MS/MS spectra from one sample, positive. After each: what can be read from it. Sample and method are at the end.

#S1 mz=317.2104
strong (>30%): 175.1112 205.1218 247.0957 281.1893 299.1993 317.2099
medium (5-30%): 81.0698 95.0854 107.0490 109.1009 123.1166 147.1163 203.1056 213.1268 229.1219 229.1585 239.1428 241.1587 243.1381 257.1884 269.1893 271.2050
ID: Composition C20H29O3+; not identified further. Retention 10.6 min.
Peaks: 317.2099 C20H29O3+ precursor; 299.1993 C20H27O2+; 281.1893 C20H25O+; 271.2050 C19H27O+; 269.1893 C19H25O+; 243.1381 C16H19O2+; 241.1587 C17H21O+; 239.1428 C17H19O+; 229.1585 C16H21O+; 229.1219 C15H17O2+; 213.1268 C15H17O+; 205.1218 C13H17O2+; 203.1056 C13H15O2+; 175.1112 C12H15O+; 147.1163 C11H15+; 123.1166 C9H15+; 109.1009 C8H13+; 107.0490 C7H7O+; 95.0854 C7H11+; 81.0698 C6H9+

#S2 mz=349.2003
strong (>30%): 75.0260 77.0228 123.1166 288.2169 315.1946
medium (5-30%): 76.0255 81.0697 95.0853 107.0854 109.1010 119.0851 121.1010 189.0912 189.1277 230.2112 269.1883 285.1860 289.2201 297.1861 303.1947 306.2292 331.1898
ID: Composition C20H29O5+; not identified further. Retention 10.5 min.
Peaks: 331.1898 C20H27O4+; 303.1947 C19H27O3+; 189.1277 C13H17O+; 189.0912 C12H13O2+; 123.1166 C9H15+; 121.1010 C9H13+; 119.0851 C9H11+; 109.1010 C8H13+; 107.0854 C8H11+; 95.0853 C7H11+; 81.0697 C6H9+; 77.0228 C2H5O3+

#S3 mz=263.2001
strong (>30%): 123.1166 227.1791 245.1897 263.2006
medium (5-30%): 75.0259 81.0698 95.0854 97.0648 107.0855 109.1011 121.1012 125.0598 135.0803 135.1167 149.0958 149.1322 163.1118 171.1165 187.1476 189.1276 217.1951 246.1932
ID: Composition C17H27O2+; not identified further. Retention 10.5 min.
Peaks: 263.2006 C17H27O2+ precursor; 245.1897 C17H25O+; 227.1791 C17H23+; 217.1951 C16H25+; 189.1276 C13H17O+; 187.1476 C14H19+; 163.1118 C11H15O+; 149.1322 C11H17+; 149.0958 C10H13O+; 135.1167 C10H15+; 135.0803 C9H11O+; 125.0598 C7H9O2+; 123.1166 C9H15+; 121.1012 C9H13+; 109.1011 C8H13+; 107.0855 C8H11+; 97.0648 C6H9O+; 95.0854 C7H11+; 81.0698 C6H9+

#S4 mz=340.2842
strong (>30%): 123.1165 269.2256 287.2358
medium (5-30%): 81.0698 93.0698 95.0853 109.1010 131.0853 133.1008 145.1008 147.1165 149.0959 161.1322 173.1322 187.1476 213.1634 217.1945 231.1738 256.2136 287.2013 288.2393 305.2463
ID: C20H38NO3+; most likely C20H34O3 as [M+NH4]+. No structure assigned. Retention 10.6 min.
Peaks: 305.2463 C20H33O2+; 287.2358 C20H31O+; 269.2256 C20H29+; 187.1476 C14H19+; 173.1322 C13H17+; 161.1322 C12H17+; 149.0959 C10H13O+; 147.1165 C11H15+; 145.1008 C11H13+; 133.1008 C10H13+; 131.0853 C10H11+; 123.1165 C9H15+; 109.1010 C8H13+; 95.0853 C7H11+; 93.0698 C7H9+; 81.0698 C6H9+

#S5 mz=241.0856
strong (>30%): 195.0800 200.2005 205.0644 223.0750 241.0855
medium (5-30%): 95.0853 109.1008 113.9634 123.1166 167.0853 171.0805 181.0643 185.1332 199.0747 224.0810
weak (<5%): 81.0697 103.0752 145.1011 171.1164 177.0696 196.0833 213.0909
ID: C15H13O3+; most likely C15H12O3 as [M+H]+. No structure assigned. Retention 10.6 min.
Peaks: 241.0855 C15H13O3+ precursor; 223.0750 C15H11O2+; 205.0644 C15H9O+; 199.0747 C13H11O2+; 195.0800 C14H11O+; 181.0643 C13H9O+; 171.0805 C12H11O+; 167.0853 C13H11+
Chance of each structure for C15H12O3 [M+H]+: Xyloidone, CC1(C)C=CC2=C(O1)C(=O)c1ccccc1C2=O 0.27; CC=CC1CC2=C(O1)C(=O)c1ccccc1C2=O 0.08; CC1(C)C=CC2=C(O1)c1ccccc1C(=O)C2=O 0.05; CC12CC3=C(CC1O2)C(=O)c1ccccc1C3=O 0.04; C=C(C)C1(C)OC2=C1C(=O)c1ccccc1C2=O (in silico) 0.03; none of these 0.53

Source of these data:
The study covers: Aspergillaceae sp., Meruliaceae sp.
Acquired on: Q Exactive Plus
Run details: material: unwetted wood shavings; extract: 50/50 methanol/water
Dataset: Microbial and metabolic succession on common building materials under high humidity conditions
